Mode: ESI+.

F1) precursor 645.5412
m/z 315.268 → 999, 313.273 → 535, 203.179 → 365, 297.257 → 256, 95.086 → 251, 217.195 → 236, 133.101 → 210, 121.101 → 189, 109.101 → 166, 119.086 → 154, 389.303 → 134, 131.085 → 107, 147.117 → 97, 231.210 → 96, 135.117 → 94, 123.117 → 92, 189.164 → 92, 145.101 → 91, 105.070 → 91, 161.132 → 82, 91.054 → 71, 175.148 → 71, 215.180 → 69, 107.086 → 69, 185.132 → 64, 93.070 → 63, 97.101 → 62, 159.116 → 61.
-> C41H73O5+; most likely C41H72O5 as [M+H]+. No structure assigned. Likely class: Glycerolipids. Elutes at 60.8 min.
Assigned peaks: 389.303 C25H41O3+; 315.268 C22H35O+; 313.273 C19H37O3+; 297.257 C22H33+; 231.210 C17H27+; 217.195 C16H25+; 215.180 C16H23+; 203.179 C15H23+; 189.164 C14H21+; 185.132 C14H17+; 175.148 C13H19+; 161.132 C12H17+; 159.116 C12H15+; 147.117 C11H15+; 145.101 C11H13+; 135.117 C10H15+; 133.101 C10H13+; 131.085 C10H11+; 123.117 C9H15+; 121.101 C9H13+; 119.086 C9H11+; 109.101 C8H13+; 107.086 C8H11+; 105.070 C8H9+; 97.101 C7H13+; 95.086 C7H11+; 93.070 C7H9+; 91.054 C7H7+

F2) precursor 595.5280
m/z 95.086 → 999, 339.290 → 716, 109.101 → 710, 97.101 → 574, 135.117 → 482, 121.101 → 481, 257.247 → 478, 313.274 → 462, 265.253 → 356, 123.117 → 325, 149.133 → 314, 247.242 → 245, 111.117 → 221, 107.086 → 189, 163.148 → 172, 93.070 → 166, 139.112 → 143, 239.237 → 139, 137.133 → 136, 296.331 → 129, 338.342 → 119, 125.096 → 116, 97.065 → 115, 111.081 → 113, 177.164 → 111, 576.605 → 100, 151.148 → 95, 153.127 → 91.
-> C37H71O5+; most likely C37H70O5 as [M+H]+. No structure assigned. Likely class: Glycerolipids. Elutes at 61.0 min.
Assigned peaks: 339.290 C21H39O3+; 313.274 C19H37O3+; 265.253 C18H33O+; 257.247 C16H33O2+; 247.242 C18H31+; 239.237 C16H31O+; 177.164 C13H21+; 163.148 C12H19+; 153.127 C10H17O+; 151.148 C11H19+; 149.133 C11H17+; 139.112 C9H15O+; 137.133 C10H17+; 135.117 C10H15+; 125.096 C8H13O+; 123.117 C9H15+; 121.101 C9H13+; 111.117 C8H15+; 111.081 C7H11O+; 109.101 C8H13+; 107.086 C8H11+; 97.101 C7H13+; 97.065 C6H9O+; 95.086 C7H11+; 93.070 C7H9+

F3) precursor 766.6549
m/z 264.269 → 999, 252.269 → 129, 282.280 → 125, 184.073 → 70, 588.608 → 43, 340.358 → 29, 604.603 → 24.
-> C46H88NO7+; most likely C46H89NO8 as [M+H-H2O]+. No structure assigned. Likely class: Sphingolipids. Elutes at 61.0 min.
Assigned peaks: 588.608 C40H78NO+ loss of C6H10O6; 282.280 C18H36NO+; 264.269 C18H34N+; 252.269 C17H34N+

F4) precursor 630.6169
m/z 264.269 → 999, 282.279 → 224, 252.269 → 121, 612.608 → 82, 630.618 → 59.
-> Cer 18:1;O2/24:1, C42H81NO3, [M+H-H2O]+; ceramide by its class-specific fragments. Elutes at 61.0 min.
Assigned peaks: 630.618 precursor; 612.608 C42H78NO+ loss of H2O; 282.279 C18H36NO+; 264.269 C18H34N+; 252.269 C17H34N+

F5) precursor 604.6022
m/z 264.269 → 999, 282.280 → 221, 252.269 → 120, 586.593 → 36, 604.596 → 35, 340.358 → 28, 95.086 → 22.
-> [M+H-H2O]+ of Cer 18:1;O2/22:0, C40H79NO3 (rule-based lipid annotation). Elutes at 61.1 min.
Assigned peaks: 282.280 C18H36NO+; 264.269 C18H34N+; 252.269 C17H34N+

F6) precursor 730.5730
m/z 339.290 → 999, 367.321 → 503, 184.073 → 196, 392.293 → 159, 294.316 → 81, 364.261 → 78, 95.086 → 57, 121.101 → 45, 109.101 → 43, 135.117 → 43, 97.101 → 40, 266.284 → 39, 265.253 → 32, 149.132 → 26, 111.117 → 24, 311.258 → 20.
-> Ion formula C41H81NO7P+; adduct and structure open. Elutes at 61.2 min.
Assigned peaks: 367.321 C23H43O3+; 339.290 C21H39O3+; 294.316 C20H40N+; 184.073 C5H15NO4P+; 135.117 C10H15+; 121.101 C9H13+; 109.101 C8H13+; 97.101 C7H13+; 95.086 C7H11+

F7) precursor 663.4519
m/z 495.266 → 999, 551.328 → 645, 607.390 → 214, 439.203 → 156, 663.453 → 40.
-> [M+H]+ of Tris(2,4-di-tert-butylphenyl)phosphate (C42H63O4P); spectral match. CC(C)(C)c1ccc(OP(=O)(Oc2ccc(C(C)(C)C)cc2C(C)(C)C)Oc2ccc(C(C)(C)C)cc2C(C)(C)C)c(C(C)(C)C)c1 Isomers are not excluded. Elutes at 61.2 min.
Assigned peaks: 663.453 precursor; 607.390 C38H56O4P+ loss of C4H8; 551.328 C34H48O4P+ loss of C8H16; 495.266 C30H40O4P+ loss of C12H24; 439.203 C26H32O4P+

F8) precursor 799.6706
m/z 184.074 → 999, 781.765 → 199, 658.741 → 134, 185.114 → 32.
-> Level 3: SM 41:2;O2 | C46H91N2O6P | [M+H]+. Elutes at 61.3 min.
Assigned peaks: 184.074 C5H15NO4P+

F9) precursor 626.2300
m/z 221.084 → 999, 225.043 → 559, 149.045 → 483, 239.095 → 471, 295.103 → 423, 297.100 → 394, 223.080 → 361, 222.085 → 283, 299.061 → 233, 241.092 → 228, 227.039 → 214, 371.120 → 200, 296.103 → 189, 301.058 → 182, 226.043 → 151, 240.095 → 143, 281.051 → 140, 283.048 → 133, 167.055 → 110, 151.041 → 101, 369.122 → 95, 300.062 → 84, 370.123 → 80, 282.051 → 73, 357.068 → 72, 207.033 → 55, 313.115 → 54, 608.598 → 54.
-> No annotation. Elutes at 61.4 min.

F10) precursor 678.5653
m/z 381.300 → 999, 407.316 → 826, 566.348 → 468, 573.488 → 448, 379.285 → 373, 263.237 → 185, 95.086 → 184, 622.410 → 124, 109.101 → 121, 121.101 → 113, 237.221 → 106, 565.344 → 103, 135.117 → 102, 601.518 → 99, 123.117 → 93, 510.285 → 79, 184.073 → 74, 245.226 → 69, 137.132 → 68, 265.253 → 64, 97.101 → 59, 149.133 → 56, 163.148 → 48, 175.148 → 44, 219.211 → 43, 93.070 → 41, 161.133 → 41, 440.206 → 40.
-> C41H76NO6+; most likely C41H72O6 as [M+NH4]+. No structure assigned. Likely class: Glycerolipids. Elutes at 61.4 min.
Assigned peaks: 601.518 C39H69O4+ loss of C2H7NO2; 573.488 C37H65O4+ loss of C4H11NO2; 407.316 C25H43O4+; 381.300 C23H41O4+; 379.285 C23H39O4+; 265.253 C18H33O+; 263.237 C18H31O+; 245.226 C18H29+; 237.221 C16H29O+; 219.211 C16H27+; 175.148 C13H19+; 163.148 C12H19+; 161.133 C12H17+; 149.133 C11H17+; 137.132 C10H17+; 135.117 C10H15+; 123.117 C9H15+; 121.101 C9H13+; 109.101 C8H13+; 97.101 C7H13+; 95.086 C7H11+; 93.070 C7H9+

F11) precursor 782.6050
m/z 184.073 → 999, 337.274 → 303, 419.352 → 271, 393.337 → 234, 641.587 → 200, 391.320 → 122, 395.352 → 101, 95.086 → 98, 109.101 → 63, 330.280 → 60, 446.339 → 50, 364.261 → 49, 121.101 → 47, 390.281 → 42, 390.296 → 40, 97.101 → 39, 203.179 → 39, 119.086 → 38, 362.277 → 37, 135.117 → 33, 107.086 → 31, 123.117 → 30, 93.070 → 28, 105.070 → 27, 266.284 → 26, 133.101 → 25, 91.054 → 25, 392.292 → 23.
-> Ion formula C45H85NO7P+; adduct and structure open. Elutes at 61.4 min.
Assigned peaks: 641.587 C43H77O3+ loss of C2H8NO4P; 446.339 C24H49NO4P+; 419.352 C27H47O3+; 395.352 C25H47O3+; 393.337 C25H45O3+; 391.320 C25H43O3+; 390.281 C27H36NO+; 337.274 C21H37O3+; 330.280 C22H36NO+; 184.073 C5H15NO4P+; 121.101 C9H13+; 109.101 C8H13+; 95.086 C7H11+

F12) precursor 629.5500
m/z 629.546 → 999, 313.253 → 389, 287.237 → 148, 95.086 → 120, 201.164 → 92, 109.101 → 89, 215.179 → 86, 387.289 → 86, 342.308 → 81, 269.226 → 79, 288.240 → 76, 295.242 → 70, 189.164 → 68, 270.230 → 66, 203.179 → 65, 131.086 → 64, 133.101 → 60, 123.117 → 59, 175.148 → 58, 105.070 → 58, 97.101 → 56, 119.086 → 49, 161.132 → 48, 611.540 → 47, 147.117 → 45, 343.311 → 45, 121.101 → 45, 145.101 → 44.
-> Ion formula C41H73O4+; adduct and structure open. Likely class: Glycerolipids. Elutes at 61.5 min.
Assigned peaks: 629.546 precursor; 611.540 C41H71O3+ loss of H2O; 387.289 C25H39O3+; 313.253 C22H33O+; 295.242 C22H31+; 287.237 C20H31O+; 269.226 C20H29+; 215.179 C16H23+; 203.179 C15H23+; 201.164 C15H21+; 189.164 C14H21+; 175.148 C13H19+; 161.132 C12H17+; 147.117 C11H15+; 145.101 C11H13+; 133.101 C10H13+; 131.086 C10H11+; 123.117 C9H15+; 121.101 C9H13+; 119.086 C9H11+; 109.101 C8H13+; 105.070 C8H9+; 97.101 C7H13+; 95.086 C7H11+

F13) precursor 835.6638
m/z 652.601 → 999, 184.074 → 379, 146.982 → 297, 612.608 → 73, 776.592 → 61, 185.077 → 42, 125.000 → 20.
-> C47H93N2NaO6P+; most likely C47H93N2O6P as [M+Na]+. No structure assigned. Likely class: Sphingolipids. Elutes at 61.5 min.
Assigned peaks: 776.592 C44H84NNaO6P+ loss of C3H9N; 146.982 C2H5NaO4P+

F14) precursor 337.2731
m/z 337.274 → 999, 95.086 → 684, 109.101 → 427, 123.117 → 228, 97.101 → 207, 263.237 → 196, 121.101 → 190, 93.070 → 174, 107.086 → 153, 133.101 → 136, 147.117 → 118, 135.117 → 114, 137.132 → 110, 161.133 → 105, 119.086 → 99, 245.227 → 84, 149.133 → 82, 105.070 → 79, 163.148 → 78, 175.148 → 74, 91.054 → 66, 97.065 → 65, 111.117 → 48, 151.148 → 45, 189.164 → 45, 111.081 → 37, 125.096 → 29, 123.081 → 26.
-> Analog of FA 18:2 ethyl ester; mass difference +27.9949, +CO. Ion C21H37O3+, neutral C21H36O3. The link is tentative. Elutes at 61.7 min.
Assigned peaks: 337.274 precursor; 263.237 C18H31O+ loss of C3H6O2; 245.227 C18H29+ loss of C3H8O3; 189.164 C14H21+ loss of C7H16O3; 175.148 C13H19+ loss of C8H18O3; 163.148 C12H19+ loss of C9H18O3; 161.133 C12H17+ loss of C9H20O3; 151.148 C11H19+ loss of C10H18O3; 149.133 C11H17+ loss of C10H20O3; 147.117 C11H15+ loss of C10H22O3; 137.132 C10H17+; 135.117 C10H15+; 133.101 C10H13+; 125.096 C8H13O+; 123.117 C9H15+; 123.081 C8H11O+; 121.101 C9H13+; 119.086 C9H11+; 111.117 C8H15+; 111.081 C7H11O+; 109.101 C8H13+; 107.086 C8H11+; 105.070 C8H9+; 97.101 C7H13+; 97.065 C6H9O+; 95.086 C7H11+; 93.070 C7H9+; 91.054 C7H7+

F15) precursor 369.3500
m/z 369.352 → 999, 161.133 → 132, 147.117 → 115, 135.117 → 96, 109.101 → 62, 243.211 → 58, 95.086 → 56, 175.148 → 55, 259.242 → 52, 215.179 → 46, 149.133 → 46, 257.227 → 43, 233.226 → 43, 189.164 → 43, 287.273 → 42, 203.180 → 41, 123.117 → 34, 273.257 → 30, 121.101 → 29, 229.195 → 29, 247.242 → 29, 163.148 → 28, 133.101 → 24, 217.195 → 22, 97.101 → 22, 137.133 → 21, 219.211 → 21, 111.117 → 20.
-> Ion formula C27H45+; adduct and structure open. Likely class: Steroids and steroid derivatives. Elutes at 61.8 min.
Assigned peaks: 369.352 precursor; 287.273 C21H35+ loss of C6H10; 273.257 C20H33+ loss of C7H12; 259.242 C19H31+ loss of C8H14; 257.227 C19H29+ loss of C8H16; 247.242 C18H31+ loss of C9H14; 243.211 C18H27+ loss of C9H18; 233.226 C17H29+ loss of C10H16; 229.195 C17H25+ loss of C10H20; 219.211 C16H27+ loss of C11H18; 217.195 C16H25+ loss of C11H20; 215.179 C16H23+ loss of C11H22; 203.180 C15H23+ loss of C12H22; 189.164 C14H21+ loss of C13H24; 175.148 C13H19+ loss of C14H26; 163.148 C12H19+; 161.133 C12H17+; 149.133 C11H17+; 147.117 C11H15+; 137.133 C10H17+; 135.117 C10H15+; 133.101 C10H13+; 123.117 C9H15+; 121.101 C9H13+; 111.117 C8H15+; 109.101 C8H13+; 97.101 C7H13+; 95.086 C7H11+

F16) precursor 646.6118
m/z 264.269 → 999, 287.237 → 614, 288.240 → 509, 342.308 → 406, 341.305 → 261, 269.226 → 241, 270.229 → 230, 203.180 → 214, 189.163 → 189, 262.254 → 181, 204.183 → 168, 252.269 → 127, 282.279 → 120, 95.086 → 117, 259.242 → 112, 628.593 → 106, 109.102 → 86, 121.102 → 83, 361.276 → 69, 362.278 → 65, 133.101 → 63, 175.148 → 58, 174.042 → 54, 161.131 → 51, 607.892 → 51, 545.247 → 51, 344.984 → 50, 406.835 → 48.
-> Lipid: Cer 18:1;O2/24:2 (C42H79NO3, [M+H]+). Double-bond positions are not determined. Elutes at 61.8 min.
Assigned peaks: 341.305 C21H41O3+; 287.237 C20H31O+; 282.279 C18H36NO+; 269.226 C20H29+; 264.269 C18H34N+; 262.254 C18H32N+; 259.242 C19H31+; 252.269 C17H34N+; 203.180 C15H23+; 189.163 C14H21+; 175.148 C13H19+; 161.131 C12H17+; 133.101 C10H13+; 121.102 C9H13+; 109.102 C8H13+; 95.086 C7H11+

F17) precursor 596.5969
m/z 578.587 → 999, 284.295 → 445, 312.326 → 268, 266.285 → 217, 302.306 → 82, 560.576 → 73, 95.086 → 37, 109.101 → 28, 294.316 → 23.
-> Lipid Cer 38:0;O2 (C38H77NO3, [M+H]+), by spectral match. Class: ceramide. Elutes at 62.2 min.
Assigned peaks: 578.587 C38H76NO2+ loss of H2O; 560.576 C38H74NO+ loss of 2 H2O; 312.326 C20H42NO+; 302.306 C18H40NO2+; 294.316 C20H40N+; 284.295 C18H38NO+; 266.285 C18H36N+; 109.101 C8H13+; 95.086 C7H11+

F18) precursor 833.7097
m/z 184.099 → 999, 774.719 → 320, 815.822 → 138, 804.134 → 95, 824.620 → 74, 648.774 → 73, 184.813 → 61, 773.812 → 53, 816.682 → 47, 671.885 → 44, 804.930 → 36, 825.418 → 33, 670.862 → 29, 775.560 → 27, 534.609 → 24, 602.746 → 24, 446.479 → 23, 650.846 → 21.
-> No annotation. Elutes at 62.3 min.

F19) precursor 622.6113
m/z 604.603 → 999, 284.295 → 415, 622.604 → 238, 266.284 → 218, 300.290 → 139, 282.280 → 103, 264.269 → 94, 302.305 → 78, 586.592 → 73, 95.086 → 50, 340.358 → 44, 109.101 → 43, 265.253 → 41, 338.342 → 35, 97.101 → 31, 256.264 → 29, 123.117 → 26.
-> Ion formula C40H80NO3+; adduct and structure open. Likely class: Sphingolipids. Elutes at 62.4 min.
Assigned peaks: 604.603 C40H78NO2+ loss of H2O; 586.592 C40H76NO+ loss of 2 H2O; 340.358 C22H46NO+; 302.305 C18H40NO2+; 300.290 C18H38NO2+; 284.295 C18H38NO+; 282.280 C18H36NO+; 266.284 C18H36N+; 265.253 C18H33O+; 264.269 C18H34N+; 109.101 C8H13+; 95.086 C7H11+

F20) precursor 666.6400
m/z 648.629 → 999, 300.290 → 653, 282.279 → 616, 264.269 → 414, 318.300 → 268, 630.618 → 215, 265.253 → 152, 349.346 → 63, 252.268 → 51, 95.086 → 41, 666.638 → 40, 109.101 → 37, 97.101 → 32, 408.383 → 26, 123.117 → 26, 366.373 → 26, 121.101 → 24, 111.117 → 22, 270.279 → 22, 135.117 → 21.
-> C42H84NO4+; most likely C42H83NO4 as [M+H]+. No structure assigned. Elutes at 62.5 min.
Assigned peaks: 666.638 precursor; 648.629 C42H82NO3+ loss of H2O; 630.618 C42H80NO2+ loss of 2 H2O; 349.346 C24H45O+; 318.300 C18H40NO3+; 300.290 C18H38NO2+; 282.279 C18H36NO+; 265.253 C18H33O+; 264.269 C18H34N+; 252.268 C17H34N+; 95.086 C7H11+

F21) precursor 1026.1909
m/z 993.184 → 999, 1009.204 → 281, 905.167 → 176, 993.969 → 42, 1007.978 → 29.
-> Unassigned. Elutes at 62.6 min.

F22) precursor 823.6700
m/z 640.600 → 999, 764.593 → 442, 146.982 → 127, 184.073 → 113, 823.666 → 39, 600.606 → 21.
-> C46H93N2NaO6P+; most likely C46H93N2O6P as [M+Na]+. No structure assigned. Elutes at 62.6 min.
Assigned peaks: 823.666 precursor; 764.593 C43H84NNaO6P+ loss of C3H9N; 146.982 C2H5NaO4P+

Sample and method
Species: Mus musculus; MERS coronavirus
Instrument: LTQ Orbitrap Velos
Sample: material: lung; strain: C57BL/6J-hDPP4; treatment: icMERS-CoV MA1 infection, 5x10^4 pfu; method: lipidomics LC-MS/MS positive mode, LTQ Orbitrap Velos, HSS T3; dose: 5x10^4 pfu; time: day 2
Data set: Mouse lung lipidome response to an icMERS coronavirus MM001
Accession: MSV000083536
